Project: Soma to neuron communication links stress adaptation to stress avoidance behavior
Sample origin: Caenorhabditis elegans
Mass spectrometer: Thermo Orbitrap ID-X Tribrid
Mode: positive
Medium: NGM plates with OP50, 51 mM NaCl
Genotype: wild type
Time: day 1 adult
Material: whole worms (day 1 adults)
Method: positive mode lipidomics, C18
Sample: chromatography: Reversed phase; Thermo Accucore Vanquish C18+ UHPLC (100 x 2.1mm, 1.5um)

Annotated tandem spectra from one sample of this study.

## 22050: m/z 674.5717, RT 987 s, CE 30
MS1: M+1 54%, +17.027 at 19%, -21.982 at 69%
86.013 | 36
95.085 | 43 <C7H11+>
147.910 | 32
187.828 | 40
287.236 | 52 <C20H31O+>
353.306 | 100 <C25H39N+•>
361.274 | 63 <C23H37O3+>
366.851 | 35
639.538 | 59
Annotation?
Composition C42H76NO5+; not identified further. (p = 1.00)

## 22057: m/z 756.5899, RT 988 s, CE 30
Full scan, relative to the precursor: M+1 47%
81.070 | 6 <C6H9+>
83.086 | 4 <C6H11+>
95.085 | 8 <C7H11+>
97.101 | 4 <C7H13+>
109.101 | 7 <C8H13+>
121.101 | 3
135.117 | 4 <C10H15+>
265.253 | 4
320.330 | 7 <C22H42N+>
339.289 | 100 <C21H39O3+>
340.293 | 6
418.308 | 19 <C22H45NO4P+>
Which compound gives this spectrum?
[M+H]+ of PE O-38:3, C43H82NO7P. (p = 0.98)

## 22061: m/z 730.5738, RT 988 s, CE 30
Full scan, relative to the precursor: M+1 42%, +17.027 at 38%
83.086 | 15 <C6H11+>
85.101 | 9 <C6H13+>
95.086 | 9 <C7H11+>
97.101 | 10 <C7H13+>
109.101 | 6 <C8H13+>
121.101 | 8 <C9H13+>
247.240 | 7
273.215 | 5
275.221 | 5 <C15H31O4+>
294.313 | 7
295.316 | 5
299.740 | 6
325.277 | 5
339.289 | 100 <C21H39O3+>
353.307 | 10
392.294 | 22 <C27H38NO+>
523.998 | 5
589.549 | 12
What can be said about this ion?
Ion C41H81NO7P+, likely [M+H]+ of C41H80NO7P; structure open. Likely class: Glycerophospholipids. (p = 0.92)

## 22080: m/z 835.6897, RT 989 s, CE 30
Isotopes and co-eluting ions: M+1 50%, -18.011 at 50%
184.073 | 100 <C5H15NO4P+>
Identity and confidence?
Composition C46H96N2O8P+; not identified further. (p = 0.99)

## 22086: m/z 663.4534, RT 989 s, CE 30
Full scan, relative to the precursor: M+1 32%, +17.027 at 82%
383.142 | 3
439.203 | 24 <C26H32O4P+>
495.266 | 100 <C30H40O4P+>
495.359 | 4
496.272 | 7
551.221 | 4
551.328 | 60 <C34H48O4P+>
552.326 | 5
607.390 | 26 <C38H56O4P+>
608.396 | 6
663.462 | 8
Which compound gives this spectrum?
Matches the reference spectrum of Tris(2,4-di-tert-butylphenyl)phosphate. Formula C42H63O4P, ion [M+H]+, structure CC(C)(C)c1ccc(OP(=O)(Oc2ccc(C(C)(C)C)cc2C(C)(C)C)Oc2ccc(C(C)(C)C)cc2C(C)(C)C)c(C(C)(C)C)c1.

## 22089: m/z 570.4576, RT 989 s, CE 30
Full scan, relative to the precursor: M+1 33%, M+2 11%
81.070 | 13 <C6H9+>
89.059 | 100 <C4H9O2+>
133.085 | 79 <C6H13O3+>
204.849 | 14
217.844 | 15
371.229 | 27
Which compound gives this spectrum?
Ion C29H64NO9+, likely [M+NH4]+ of C29H60O9; structure open. (p = 0.93).
Chance of each structure for C29H60O9 [M+NH4]+: CCCCCCCCCCCC(C)OCCOCCOCCOCCOCCOCCOCCOCCO 26%; CCCCCCCCCCCCCOCCOCCOCCOCCOCCOCCOCCOCCO 14%; CCCCCCCCCCC(CC)OCCOCCOCCOCCOCCOCCOCCOCCO (in silico) 4%; CCCCCCC(CCCCCC)OCCOCCOCCOCCOCCOCCOCCOCCO (in silico) 3%; something else 53%

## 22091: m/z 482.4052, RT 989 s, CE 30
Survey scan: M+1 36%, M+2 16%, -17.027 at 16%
64.042 | 22
89.059 | 100
133.086 | 100
145.887 | 23
177.112 | 40
283.175 | 47 <C12H27O7+>
Annotation?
Ion C25H56NO7+, likely [M+NH4]+ of C25H52O7; structure open. (p = 0.92).
Chance of each structure for C25H52O7 [M+NH4]+: CCCCCCCCCCCCCOCCOCCOCCOCCOCCOCCO 28%; CCCCCCCCCCCC(C)OCCOCCOCCOCCOCCOCCO (in silico) 6%; something else 66%

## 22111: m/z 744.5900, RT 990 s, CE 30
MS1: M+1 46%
81.070 | 8 <C6H9+>
83.085 | 11 <C6H11+>
85.101 | 38 <C6H13+>
95.085 | 11 <C7H11+>
97.064 | 5 <C6H9O+>
97.101 | 13 <C7H13+>
99.116 | 6 <C7H15+>
109.101 | 7 <C8H13+>
111.117 | 6 <C8H15+>
113.132 | 4
121.101 | 7 <C9H13+>
135.117 | 6 <C10H15+>
306.279 | 9 <C20H36NO+>
307.299 | 14 <C21H39O+>
406.308 | 9 <C21H45NO4P+>
589.557 | 6
603.571 | 100 <C40H75O3+>
604.573 | 11
Which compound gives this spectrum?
Composition C42H83NO7P+; not identified further. Likely class: Glycerophospholipids. (p = 0.98)
